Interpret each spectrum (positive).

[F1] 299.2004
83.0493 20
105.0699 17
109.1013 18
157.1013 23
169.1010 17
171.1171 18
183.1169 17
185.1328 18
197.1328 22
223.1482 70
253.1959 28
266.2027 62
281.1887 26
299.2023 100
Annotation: Fragments: 253.1959 C19H25+, 223.1482 C17H19+, 197.1328 C15H17+, 171.1171 C13H15+, 157.1013 C12H13+, 83.0493 C5H7O+. The ion is C20H27O2+. Estimated probability 0.99. Retention 11.7 min.

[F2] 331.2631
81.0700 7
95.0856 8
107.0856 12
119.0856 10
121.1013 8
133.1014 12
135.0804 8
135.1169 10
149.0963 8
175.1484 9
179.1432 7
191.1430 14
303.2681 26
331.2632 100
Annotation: Fragment formulas: 303.2681 C21H35O+, 191.1430 C13H19O+, 133.1014 C10H13+. The ion is C22H35O2+. Estimated probability 1.00. Retention 11.3 min.

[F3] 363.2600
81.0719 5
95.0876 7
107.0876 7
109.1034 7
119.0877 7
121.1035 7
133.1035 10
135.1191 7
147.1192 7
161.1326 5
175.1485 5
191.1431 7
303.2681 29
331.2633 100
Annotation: Not annotated. Retention 11.4 min.

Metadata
Source given for the study: environmental samples
Acquired on: Q Exactive
This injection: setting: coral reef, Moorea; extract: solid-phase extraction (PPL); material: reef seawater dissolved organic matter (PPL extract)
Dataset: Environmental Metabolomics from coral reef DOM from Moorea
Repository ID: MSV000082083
